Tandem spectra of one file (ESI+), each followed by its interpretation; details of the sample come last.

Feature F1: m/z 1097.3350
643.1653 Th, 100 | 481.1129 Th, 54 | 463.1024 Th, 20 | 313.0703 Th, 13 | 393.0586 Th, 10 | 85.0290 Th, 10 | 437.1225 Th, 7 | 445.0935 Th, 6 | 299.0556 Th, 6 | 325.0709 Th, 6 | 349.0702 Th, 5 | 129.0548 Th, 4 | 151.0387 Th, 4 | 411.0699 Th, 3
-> No confident match or formula. RT 3.9 min.

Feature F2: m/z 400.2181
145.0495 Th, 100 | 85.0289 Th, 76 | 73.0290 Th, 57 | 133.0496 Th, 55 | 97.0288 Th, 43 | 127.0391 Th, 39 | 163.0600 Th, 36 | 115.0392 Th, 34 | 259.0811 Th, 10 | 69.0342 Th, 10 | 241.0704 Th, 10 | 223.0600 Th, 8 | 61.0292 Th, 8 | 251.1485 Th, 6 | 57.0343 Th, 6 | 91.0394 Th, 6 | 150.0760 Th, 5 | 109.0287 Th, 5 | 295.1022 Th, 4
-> C16H34NO10+; most likely C16H30O10 as [M+NH4]+. No structure assigned. Likely class: Fatty Acyls. RT 3.9 min.
Structure candidates for C16H30O10 [M+NH4]+, most likely first: CC(C)CCOC1OC(COC2OCC(O)C(O)C2O)C(O)C(O)C1O (0.10) | CCCCCOC1OC(COC2OCC(O)C(O)C2O)C(O)C(O)C1O (in silico) (0.08) | not listed (0.82)
Annotated peaks: 57.0343 = C3H5O+ | 61.0292 = C2H5O2+ | 69.0342 = C4H5O+ | 73.0290 = C3H5O2+ | 85.0289 = C4H5O2+ | 91.0394 = C3H7O3+ | 97.0288 = C5H5O2+ | 109.0287 = C6H5O2+ | 115.0392 = C5H7O3+ | 127.0391 = C6H7O3+ | 133.0496 = C5H9O4+ | 145.0495 = C6H9O4+ | 150.0760 = C5H12NO4+ | 163.0600 = C6H11O5+ | 251.1485 = C11H23O6+

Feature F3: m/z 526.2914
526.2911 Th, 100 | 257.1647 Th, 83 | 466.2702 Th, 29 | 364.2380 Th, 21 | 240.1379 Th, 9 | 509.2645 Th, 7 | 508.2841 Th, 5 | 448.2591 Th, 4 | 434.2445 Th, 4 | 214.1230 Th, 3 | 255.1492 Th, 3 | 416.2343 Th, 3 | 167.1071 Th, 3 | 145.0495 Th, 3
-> C29H40N3O6+; most likely C29H39N3O6 as [M+H]+. No structure assigned. Likely class: Plumeran-type alkaloids. RT 3.9 min.
Annotated peaks: 214.1230 = C14H16NO+ | 240.1379 = C16H18NO+ | 257.1647 = C16H21N2O+ | 364.2380 = C23H30N3O+ | 434.2445 = C26H32N3O3+ (loss of C3H8O3) | 448.2591 = C27H34N3O3+ (loss of C2H6O3) | 466.2702 = C27H36N3O4+ (loss of C2H4O2) | 509.2645 = C29H37N2O6+ (loss of NH3) | 526.2911 = precursor

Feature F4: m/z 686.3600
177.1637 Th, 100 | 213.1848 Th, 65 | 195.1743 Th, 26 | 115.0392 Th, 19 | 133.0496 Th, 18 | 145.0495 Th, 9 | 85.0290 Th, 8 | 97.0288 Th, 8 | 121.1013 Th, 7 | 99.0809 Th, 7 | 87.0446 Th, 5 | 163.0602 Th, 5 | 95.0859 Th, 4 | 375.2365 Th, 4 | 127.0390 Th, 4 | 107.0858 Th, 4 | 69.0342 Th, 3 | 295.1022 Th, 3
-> C30H56NO16+; most likely C30H52O16 as [M+NH4]+. No structure assigned. Likely class: Prenol lipids. RT 3.9 min.
Annotated peaks: 85.0290 = C4H5O2+ | 87.0446 = C4H7O2+ | 97.0288 = C5H5O2+ | 99.0809 = C6H11O+ | 115.0392 = C5H7O3+ | 121.1013 = C9H13+ | 133.0496 = C5H9O4+ | 145.0495 = C6H9O4+ | 163.0602 = C6H11O5+ | 177.1637 = C13H21+ | 195.1743 = C13H23O+ | 213.1848 = C13H25O2+

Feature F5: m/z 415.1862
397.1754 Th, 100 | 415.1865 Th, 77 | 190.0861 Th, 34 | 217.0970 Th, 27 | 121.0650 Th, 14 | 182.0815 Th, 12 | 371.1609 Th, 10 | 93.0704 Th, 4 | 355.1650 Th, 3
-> Composition C22H27N2O6+; not identified further. Likely class: Indoles and derivatives. RT 4.0 min.
Annotated peaks: 93.0704 = C7H9+ | 121.0650 = C8H9O+ | 182.0815 = C9H12NO3+ | 190.0861 = C11H12NO2+ | 217.0970 = C12H13N2O2+ | 371.1609 = C20H23N2O5+ (loss of C2H4O) | 397.1754 = C22H25N2O5+ (loss of H2O) | 415.1865 = precursor

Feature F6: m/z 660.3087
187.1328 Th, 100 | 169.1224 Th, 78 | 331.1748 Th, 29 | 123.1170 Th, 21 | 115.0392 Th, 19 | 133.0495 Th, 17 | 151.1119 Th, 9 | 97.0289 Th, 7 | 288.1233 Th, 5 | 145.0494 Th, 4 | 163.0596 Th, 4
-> C27H50NO17+; most likely C27H46O17 as [M+NH4]+. No structure assigned. RT 4.0 min.
Annotated peaks: 97.0289 = C5H5O2+ | 115.0392 = C5H7O3+ | 123.1170 = C9H15+ | 133.0495 = C5H9O4+ | 145.0494 = C6H9O4+ | 151.1119 = C10H15O+ | 169.1224 = C10H17O2+ | 187.1328 = C10H19O3+ | 288.1233 = C16H18NO4+ | 331.1748 = C16H27O7+

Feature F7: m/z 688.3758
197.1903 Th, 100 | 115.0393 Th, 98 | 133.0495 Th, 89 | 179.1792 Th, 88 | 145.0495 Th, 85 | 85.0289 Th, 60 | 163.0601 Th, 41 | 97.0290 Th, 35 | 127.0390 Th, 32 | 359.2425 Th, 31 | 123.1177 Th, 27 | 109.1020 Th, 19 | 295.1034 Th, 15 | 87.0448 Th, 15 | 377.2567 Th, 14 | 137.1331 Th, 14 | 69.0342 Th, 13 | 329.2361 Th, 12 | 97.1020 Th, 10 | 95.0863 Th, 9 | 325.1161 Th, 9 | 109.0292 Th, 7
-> C30H58NO16+; most likely C30H54O16 as [M+NH4]+. No structure assigned. Likely class: Prenol lipids. RT 4.0 min.
Annotated peaks: 69.0342 = C4H5O+ | 85.0289 = C4H5O2+ | 87.0448 = C4H7O2+ | 95.0863 = C7H11+ | 97.0290 = C5H5O2+ | 97.1020 = C7H13+ | 109.0292 = C6H5O2+ | 109.1020 = C8H13+ | 115.0393 = C5H7O3+ | 123.1177 = C9H15+ | 127.0390 = C6H7O3+ | 133.0495 = C5H9O4+ | 137.1331 = C10H17+ | 145.0495 = C6H9O4+ | 163.0601 = C6H11O5+ | 179.1792 = C13H23+ | 197.1903 = C13H25O+ | 295.1034 = C11H19O9+ | 329.2361 = C21H31NO2+• | 359.2425 = C19H35O6+ | 377.2567 = C22H35NO4+•

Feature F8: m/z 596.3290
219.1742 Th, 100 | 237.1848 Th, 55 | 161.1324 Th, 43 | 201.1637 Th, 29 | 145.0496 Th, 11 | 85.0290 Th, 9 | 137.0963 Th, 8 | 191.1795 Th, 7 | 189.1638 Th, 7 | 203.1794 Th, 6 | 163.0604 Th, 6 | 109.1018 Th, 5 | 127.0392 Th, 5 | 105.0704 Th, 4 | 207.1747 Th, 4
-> C27H50NO13+; most likely C27H46O13 as [M+NH4]+. No structure assigned. RT 4.1 min.
Annotated peaks: 85.0290 = C4H5O2+ | 105.0704 = C8H9+ | 109.1018 = C8H13+ | 127.0392 = C6H7O3+ | 137.0963 = C9H13O+ | 145.0496 = C6H9O4+ | 161.1324 = C12H17+ | 163.0604 = C6H11O5+ | 189.1638 = C14H21+ | 191.1795 = C14H23+ | 201.1637 = C15H21+ | 203.1794 = C15H23+ | 219.1742 = C15H23O+ | 237.1848 = C15H25O2+

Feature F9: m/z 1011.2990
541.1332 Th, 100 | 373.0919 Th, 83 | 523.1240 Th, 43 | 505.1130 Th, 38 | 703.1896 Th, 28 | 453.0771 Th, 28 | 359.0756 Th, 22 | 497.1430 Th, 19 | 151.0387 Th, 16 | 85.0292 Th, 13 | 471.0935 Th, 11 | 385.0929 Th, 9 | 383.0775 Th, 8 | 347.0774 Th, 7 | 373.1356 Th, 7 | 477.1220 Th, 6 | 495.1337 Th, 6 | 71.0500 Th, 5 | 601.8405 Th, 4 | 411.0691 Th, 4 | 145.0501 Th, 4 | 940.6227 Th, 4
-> No annotation. RT 4.1 min.

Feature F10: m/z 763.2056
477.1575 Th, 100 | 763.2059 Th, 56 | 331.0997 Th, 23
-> Clitorin, CC1OC(OCC2OC(Oc3c(-c4ccc(O)cc4)oc4cc(O)cc(O)c4c3=O)C(OC3OC(C)C(O)C(O)C3O)C(O)C2O)C(O)C(O)C1O or a close isomer (C33H40O19, [M+Na]+). Likely class: Flavonoids. RT 4.2 min.
Structure candidates for C33H40O19 [M+Na]+, most likely first: Clitorin, CC1OC(OCC2OC(Oc3c(-c4ccc(O)cc4)oc4cc(O)cc(O)c4c3=O)C(OC3OC(C)C(O)C(O)C3O)C(O)C2O)C(O)C(O)C1O (0.22) | CC1OC(OCC2OC(Oc3c(-c4ccc(O)cc4)oc4cc(O)cc(O)c4c3=O)C(O)C(OC3OC(C)C(O)C(O)C3O)C2O)C(O)C(O)C1O (0.09) | not listed (0.69)
Annotated peaks: 331.0997 = C12H20NaO9+ | 477.1575 = C18H30NaO13+ | 763.2059 = precursor

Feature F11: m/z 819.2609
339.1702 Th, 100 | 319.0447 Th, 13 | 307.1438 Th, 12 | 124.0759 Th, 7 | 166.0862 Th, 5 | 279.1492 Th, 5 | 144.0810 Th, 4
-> Not annotated. RT 4.3 min.

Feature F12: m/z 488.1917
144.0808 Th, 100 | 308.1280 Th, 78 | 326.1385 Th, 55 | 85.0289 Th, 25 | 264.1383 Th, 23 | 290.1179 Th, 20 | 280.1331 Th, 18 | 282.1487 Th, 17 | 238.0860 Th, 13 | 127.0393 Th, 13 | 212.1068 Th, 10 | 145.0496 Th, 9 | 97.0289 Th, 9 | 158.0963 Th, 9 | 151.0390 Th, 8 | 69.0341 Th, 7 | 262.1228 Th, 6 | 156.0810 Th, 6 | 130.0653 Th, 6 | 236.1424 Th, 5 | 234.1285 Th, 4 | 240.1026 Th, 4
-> C25H30NO9+; most likely C25H29NO9 as [M+H]+. No structure assigned. RT 4.3 min.
Annotated peaks: 69.0341 = C4H5O+ | 85.0289 = C4H5O2+ | 97.0289 = C5H5O2+ | 127.0393 = C6H7O3+ | 130.0653 = C9H8N+ | 144.0808 = C10H10N+ | 145.0496 = C6H9O4+ | 151.0390 = C8H7O3+ | 156.0810 = C11H10N+ | 158.0963 = C11H12N+ | 212.1068 = C14H14NO+ | 234.1285 = C17H16N+ | 236.1424 = C17H18N+ | 238.0860 = C15H12NO2+ | 240.1026 = C15H14NO2+ | 262.1228 = C18H16NO+ | 264.1383 = C18H18NO+ | 280.1331 = C18H18NO2+ | 282.1487 = C18H20NO2+ | 290.1179 = C19H16NO2+ | 308.1280 = C19H18NO3+ | 326.1385 = C19H20NO4+

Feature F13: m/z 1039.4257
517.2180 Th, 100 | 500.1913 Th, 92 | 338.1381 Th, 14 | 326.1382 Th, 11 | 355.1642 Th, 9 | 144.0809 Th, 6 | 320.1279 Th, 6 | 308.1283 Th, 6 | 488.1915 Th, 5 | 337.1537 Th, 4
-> Unassigned. RT 4.3 min.

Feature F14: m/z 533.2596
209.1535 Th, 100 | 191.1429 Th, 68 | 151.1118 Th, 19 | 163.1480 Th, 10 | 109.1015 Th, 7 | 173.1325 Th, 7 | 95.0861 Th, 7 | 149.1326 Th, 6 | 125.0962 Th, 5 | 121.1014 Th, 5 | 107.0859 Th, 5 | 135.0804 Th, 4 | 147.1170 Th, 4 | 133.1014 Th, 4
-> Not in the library, but it fragments like Eriojaposide A (CC1=CC(=O)CC(C)(C)C1C=CC(C)OC1OC(COC2OCC(O)C(O)C2O)C(O)C(O)C1O) offset by +30.0106 = +CH2O. So [M+H]+ of C25H40O12. The scaffold is a hypothesis. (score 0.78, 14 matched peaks). RT 4.3 min.
Annotated peaks: 95.0861 = C7H11+ | 107.0859 = C8H11+ | 109.1015 = C8H13+ | 121.1014 = C9H13+ | 125.0962 = C8H13O+ | 133.1014 = C10H13+ | 135.0804 = C9H11O+ | 147.1170 = C11H15+ | 149.1326 = C11H17+ | 151.1118 = C10H15O+ | 163.1480 = C12H19+ | 173.1325 = C13H17+ | 191.1429 = C13H19O+ | 209.1535 = C13H21O2+

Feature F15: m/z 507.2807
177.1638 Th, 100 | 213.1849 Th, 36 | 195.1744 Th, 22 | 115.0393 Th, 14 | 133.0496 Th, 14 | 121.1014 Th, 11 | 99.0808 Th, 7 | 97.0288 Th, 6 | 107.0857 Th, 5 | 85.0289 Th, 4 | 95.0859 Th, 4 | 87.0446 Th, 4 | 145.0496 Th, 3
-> Composition C24H43O11+; not identified further. Likely class: Prenol lipids. RT 4.4 min.
Annotated peaks: 85.0289 = C4H5O2+ | 95.0859 = C7H11+ | 97.0288 = C5H5O2+ | 99.0808 = C6H11O+ | 107.0857 = C8H11+ | 115.0393 = C5H7O3+ | 121.1014 = C9H13+ | 133.0496 = C5H9O4+ | 177.1638 = C13H21+ | 195.1744 = C13H23O+ | 213.1849 = C13H25O2+

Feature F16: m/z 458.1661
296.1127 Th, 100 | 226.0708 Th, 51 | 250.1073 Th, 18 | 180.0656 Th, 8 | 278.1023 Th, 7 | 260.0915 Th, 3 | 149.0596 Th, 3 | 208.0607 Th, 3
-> Best ion formula, uncertain: C20H28NO11+. Likely class: Carboxylic acids and derivatives. RT 4.5 min.
Annotated peaks: 180.0656 = C9H10NO3+ | 226.0708 = C10H12NO5+ | 250.1073 = C13H16NO4+ | 278.1023 = C14H16NO5+ | 296.1127 = C14H18NO6+

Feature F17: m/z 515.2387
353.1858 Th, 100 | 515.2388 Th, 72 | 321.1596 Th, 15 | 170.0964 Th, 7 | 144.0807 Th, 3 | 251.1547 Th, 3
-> C27H35N2O8+; most likely C27H34N2O8 as [M+H]+. No structure assigned. RT 4.6 min.
Structure candidates for C27H34N2O8 [M+H]+, most likely first: COC(=O)C1=COC(C)C2CN3CCc4c(n(C5OC(CO)C(O)C(O)C5O)c5ccccc45)C3CC12 (in silico) (0.12) | C=CC1CN2CCc3c([nH]c4ccccc34)C2CC1C(=COC1OC(CO)C(O)C(O)C1O)C(=O)OC (in silico) (0.04) | not listed (0.84)
Annotated peaks: 170.0964 = C12H12N+ | 321.1596 = C20H21N2O2+ | 353.1858 = C21H25N2O3+ | 515.2388 = precursor

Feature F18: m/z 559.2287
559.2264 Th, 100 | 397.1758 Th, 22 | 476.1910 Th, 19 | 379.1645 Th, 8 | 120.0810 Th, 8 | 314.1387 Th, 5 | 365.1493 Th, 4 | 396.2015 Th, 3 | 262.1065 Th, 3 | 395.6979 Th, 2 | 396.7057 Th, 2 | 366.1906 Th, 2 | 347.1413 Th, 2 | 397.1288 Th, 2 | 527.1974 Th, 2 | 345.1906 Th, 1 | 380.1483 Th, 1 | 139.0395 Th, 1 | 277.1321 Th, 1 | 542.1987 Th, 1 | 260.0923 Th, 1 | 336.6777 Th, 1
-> C28H35N2O10+; most likely C28H34N2O10 as [M+H]+. No structure assigned. RT 4.7 min.
Annotated peaks: 120.0810 = C8H10N+ | 139.0395 = C7H7O3+ | 260.0923 = C14H14NO4+ | 262.1065 = C14H16NO4+ | 314.1387 = C18H20NO4+ | 345.1906 = C17H29O7+ | 365.1493 = C21H21N2O4+ | 366.1906 = C19H28NO6+ | 379.1645 = C22H23N2O4+ | 380.1483 = C22H22NO5+ | 396.2015 = C20H30NO7+ | 397.1288 = C22H21O7+ | 397.1758 = C22H25N2O5+ | 476.1910 = C24H30NO9+ (loss of C4H5NO) | 559.2264 = precursor

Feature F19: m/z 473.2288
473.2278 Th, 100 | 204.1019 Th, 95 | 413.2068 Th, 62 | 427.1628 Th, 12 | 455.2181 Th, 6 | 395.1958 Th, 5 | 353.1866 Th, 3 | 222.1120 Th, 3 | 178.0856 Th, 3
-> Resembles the [M+H]+ spectrum of Vindoline (CCC12C=CCN3CCC4(c5ccc(OC)cc5N(C)C4C(O)(C(=O)OC)C1OC(C)=O)C32, m/z 457.2333); the precursor differs by +O. Ion C25H33N2O7+, neutral C25H32N2O7. Suggests an extra oxygen (hydroxylated or oxidized form). The formula is firmer than the structure. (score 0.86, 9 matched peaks). RT 4.7 min.
Annotated peaks: 178.0856 = C10H12NO2+ | 204.1019 = C12H14NO2+ | 222.1120 = C12H16NO3+ | 353.1866 = C21H25N2O3+ | 395.1958 = C23H27N2O4+ (loss of C2H6O3) | 413.2068 = C23H29N2O5+ (loss of C2H4O2) | 455.2181 = C25H31N2O6+ (loss of H2O) | 473.2278 = precursor

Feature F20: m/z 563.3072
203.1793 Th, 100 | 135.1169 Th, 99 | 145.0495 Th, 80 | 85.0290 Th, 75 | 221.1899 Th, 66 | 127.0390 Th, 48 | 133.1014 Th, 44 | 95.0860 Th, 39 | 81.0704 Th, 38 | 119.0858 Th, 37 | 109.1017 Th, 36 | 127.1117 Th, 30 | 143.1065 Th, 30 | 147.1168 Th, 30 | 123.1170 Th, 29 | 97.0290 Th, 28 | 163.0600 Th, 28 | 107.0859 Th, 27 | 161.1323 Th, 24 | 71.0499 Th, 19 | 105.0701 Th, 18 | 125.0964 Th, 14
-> Composition C27H47O12+; not identified further. RT 4.9 min.
Annotated peaks: 71.0499 = C4H7O+ | 81.0704 = C6H9+ | 85.0290 = C4H5O2+ | 95.0860 = C7H11+ | 97.0290 = C5H5O2+ | 105.0701 = C8H9+ | 107.0859 = C8H11+ | 109.1017 = C8H13+ | 119.0858 = C9H11+ | 123.1170 = C9H15+ | 125.0964 = C8H13O+ | 127.0390 = C6H7O3+ | 127.1117 = C8H15O+ | 133.1014 = C10H13+ | 135.1169 = C10H15+ | 143.1065 = C8H15O2+ | 145.0495 = C6H9O4+ | 147.1168 = C11H15+ | 161.1323 = C12H17+ | 163.0600 = C6H11O5+ | 203.1793 = C15H23+ | 221.1899 = C15H25O+

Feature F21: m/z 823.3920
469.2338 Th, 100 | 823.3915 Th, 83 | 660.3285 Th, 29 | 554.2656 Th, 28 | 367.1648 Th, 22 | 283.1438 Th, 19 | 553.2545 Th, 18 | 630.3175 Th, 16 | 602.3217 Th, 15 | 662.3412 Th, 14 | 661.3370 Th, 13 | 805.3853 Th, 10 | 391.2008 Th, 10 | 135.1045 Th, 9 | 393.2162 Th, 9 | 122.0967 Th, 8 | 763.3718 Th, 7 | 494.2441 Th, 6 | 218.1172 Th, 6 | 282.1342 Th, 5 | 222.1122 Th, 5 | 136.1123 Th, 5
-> C46H55N4O10+; most likely C46H54N4O10 as [M+H]+. No structure assigned. RT 5.0 min.
Structure candidates for C46H54N4O10 [M+H]+, most likely first: CCC1=CN(C=O)CCc2c([nH]c3ccccc23)C(C(=O)OC)(c2cc3c(cc2OC)N(C)C2C(O)(C(=O)OC)C(OC(C)=O)C4(CC)C=CCN5CCC32C54)CC(=O)C1 (0.16) | CCC1=CC2CN(C1)Cc1c([nH]c3ccc(C(=O)O)cc13)C(C(=O)OC)(c1cc3c(cc1OC)N(C)C1C(O)(C(=O)OC)C(OC(C)=O)C4(CC)CC=CN5CCC31C54)C2 (0.15) | CCC12CN3CCc4c([nH]c5ccccc45)C(C(=O)OC)(c4cc5c(cc4OC)N(C)C4C(O)(C(=O)OC)C(OC(C)=O)C6(CC)C=CCN7CCC54C76)CC(C3=O)C1O2 (0.06) | not listed (0.63)
Annotated peaks: 122.0967 = C8H12N+ | 136.1123 = C9H14N+ | 218.1172 = C13H16NO2+ | 222.1122 = C12H16NO3+ | 282.1342 = C14H20NO5+ | 283.1438 = C17H19N2O2+ | 367.1648 = C21H23N2O4+ | 391.2008 = C24H27N2O3+ | 393.2162 = C24H29N2O3+ | 469.2338 = C26H33N2O6+ | 494.2441 = C31H32N3O3+ | 553.2545 = C30H37N2O8+ | 554.2656 = C33H36N3O5+ | 602.3217 = C35H44N3O6+ | 630.3175 = C36H44N3O7+ | 660.3285 = C37H46N3O8+ | 763.3718 = C44H51N4O8+ (loss of C2H4O2) | 805.3853 = C46H53N4O9+ (loss of H2O) | 823.3915 = precursor

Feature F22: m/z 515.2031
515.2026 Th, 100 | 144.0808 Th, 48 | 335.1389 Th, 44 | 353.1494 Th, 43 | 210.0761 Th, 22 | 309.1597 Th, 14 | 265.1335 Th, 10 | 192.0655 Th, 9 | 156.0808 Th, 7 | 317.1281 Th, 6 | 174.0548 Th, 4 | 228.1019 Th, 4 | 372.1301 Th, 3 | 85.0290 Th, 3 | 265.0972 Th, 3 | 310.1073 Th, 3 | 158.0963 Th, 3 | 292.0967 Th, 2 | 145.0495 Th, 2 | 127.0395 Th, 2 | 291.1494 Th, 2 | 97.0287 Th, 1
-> C26H31N2O9+; most likely C26H30N2O9 as [M+H]+. No structure assigned. Likely class: Indoles and derivatives. RT 5.0 min.
Annotated peaks: 85.0290 = C4H5O2+ | 144.0808 = C10H10N+ | 145.0495 = C6H9O4+ | 156.0808 = C11H10N+ | 158.0963 = C11H12N+ | 174.0548 = C10H8NO2+ | 192.0655 = C10H10NO3+ | 210.0761 = C10H12NO4+ | 228.1019 = C14H14NO2+ | 265.0972 = C16H13N2O2+ | 265.1335 = C17H17N2O+ | 292.0967 = C18H14NO3+ | 309.1597 = C19H21N2O2+ | 310.1073 = C18H16NO4+ | 317.1281 = C20H17N2O2+ | 335.1389 = C20H19N2O3+ | 353.1494 = C20H21N2O4+ | 372.1301 = C16H22NO9+ | 515.2026 = precursor

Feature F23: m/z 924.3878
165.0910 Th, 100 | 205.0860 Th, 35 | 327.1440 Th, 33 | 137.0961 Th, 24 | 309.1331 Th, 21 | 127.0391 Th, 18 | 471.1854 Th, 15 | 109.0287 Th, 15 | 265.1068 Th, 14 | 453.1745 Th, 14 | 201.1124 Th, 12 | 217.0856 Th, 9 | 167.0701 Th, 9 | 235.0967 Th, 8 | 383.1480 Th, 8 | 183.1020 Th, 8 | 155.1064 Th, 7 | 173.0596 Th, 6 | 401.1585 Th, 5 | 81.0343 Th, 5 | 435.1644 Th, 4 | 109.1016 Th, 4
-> C44H62NO20+; most likely C44H58O20 as [M+NH4]+. No structure assigned. RT 5.0 min.
Annotated peaks: 81.0343 = C5H5O+ | 109.0287 = C6H5O2+ | 109.1016 = C8H13+ | 127.0391 = C6H7O3+ | 137.0961 = C9H13O+ | 155.1064 = C9H15O2+ | 165.0910 = C10H13O2+ | 167.0701 = C9H11O3+ | 173.0596 = C11H9O2+ | 183.1020 = C10H15O3+ | 201.1124 = C10H17O4+ | 205.0860 = C12H13O3+ | 217.0856 = C13H13O3+ | 235.0967 = C13H15O4+ | 265.1068 = C14H17O5+ | 309.1331 = C16H21O6+ | 327.1440 = C16H23O7+ | 383.1480 = C22H23O6+ | 401.1585 = C22H25O7+ | 435.1644 = C22H27O9+ | 453.1745 = C22H29O10+ | 471.1854 = C22H31O11+

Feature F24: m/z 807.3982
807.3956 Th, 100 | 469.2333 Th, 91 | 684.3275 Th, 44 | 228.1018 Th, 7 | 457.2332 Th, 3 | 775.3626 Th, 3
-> C46H55N4O9+; most likely C46H54N4O9 as [M+H]+. No structure assigned. RT 5.2 min.
Structure candidates for C46H54N4O9 [M+H]+, most likely first: CCC1=CC2CC(C(=O)OC)(c3cc4c(cc3OC)N(C)C3C(O)(C(=O)OC)C(OC(C)=O)C5(CC)C=CCN6CCC43C65)c3[nH]c4ccccc4c3CCN(C1)C2=O (0.27) | CCC12CN3CCc4c5n(c6ccccc46)C(C(=O)OC)(c4cc6c(cc4OC)N(C)C4C(O)(C(=O)OC)C(OC(C)=O)C7(CC)C=CCN8CCC64C87)CC(C53)C1O2 (0.09) | not listed (0.64)
Annotated peaks: 228.1018 = C14H14NO2+ | 469.2333 = C26H33N2O6+ | 684.3275 = C39H46N3O8+ | 807.3956 = precursor

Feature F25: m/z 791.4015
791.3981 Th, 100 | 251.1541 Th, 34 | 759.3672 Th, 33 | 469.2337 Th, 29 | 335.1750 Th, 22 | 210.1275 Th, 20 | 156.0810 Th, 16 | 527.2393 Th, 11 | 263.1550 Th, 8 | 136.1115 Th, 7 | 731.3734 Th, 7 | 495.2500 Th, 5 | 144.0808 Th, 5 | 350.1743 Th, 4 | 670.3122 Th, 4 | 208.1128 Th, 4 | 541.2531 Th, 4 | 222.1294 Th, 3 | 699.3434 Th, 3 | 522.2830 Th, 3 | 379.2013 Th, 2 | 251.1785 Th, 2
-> C46H55N4O8+; most likely C46H54N4O8 as [M+H]+. No structure assigned. Likely class: Vinca alkaloids. RT 5.2 min.
Structure candidates, most likely first: CCC1=CC2CC(C(=O)OC)(c3cc4c(cc3OC)N(C)C3C(O)(C(=O)OC)C(OC(C)=O)C5(CC)C=CCN6CCC43C65)C3=Nc4ccccc4C34CCN(C1)C24 as [M+H]+ (in silico) (0.13) | CCC1(O)CN2CCc3c([nH]c4ccccc34)C1C(C=C(C(=O)OC)c1cc3c(cc1OC)N(C)C1C(O)(C(=O)OC)C(OC(C)=O)C4(CC)C=CCN5CCC31C54)C2 as [M+H-H2O]+ (0.03) | not listed (0.84)
Annotated peaks: 136.1115 = C9H14N+ | 144.0808 = C10H10N+ | 156.0810 = C11H10N+ | 208.1128 = C15H14N+ | 210.1275 = C15H16N+ | 251.1541 = C17H19N2+ | 251.1785 = C19H23+ | 263.1550 = C18H19N2+ | 335.1750 = C21H23N2O2+ | 350.1743 = C22H24NO3+ | 379.2013 = C23H27N2O3+ | 469.2337 = C26H33N2O6+ | 495.2500 = C28H35N2O6+ | 527.2393 = C28H35N2O8+ | 541.2531 = C29H37N2O8+ | 670.3122 = C38H44N3O8+ | 699.3434 = C44H47N2O6+ (loss of C2H8N2O2) | 731.3734 = C45H51N2O7+ (loss of CH4N2O) | 791.3981 = precursor

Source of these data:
Sample origin: Catharanthus
Mass spectrometer: Orbitrap Fusion
Setting: botanical garden, adult live plants
Material: leaf
Dataset: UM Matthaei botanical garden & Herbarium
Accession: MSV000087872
